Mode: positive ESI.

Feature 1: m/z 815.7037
142.9496 / 11
176.0713 / 13 C10H10NO2+
184.0707 / 100
235.9899 / 11
368.0602 / 11
422.9747 / 11
611.8715 / 12
657.5938 / 12 C40H82O4P+
812.6024 / 11
815.6981 / 11 C47H96N2O6P+ (precursor)
Interpretation: sphingomyelin; SM 42:1;O2; C47H95N2O6P; [M+H]+. tR 386 s.

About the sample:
Mass spectrometer: maXis
Run type: blank
Title: 3D WinCF Tubes
Tags: cystic fibrosis
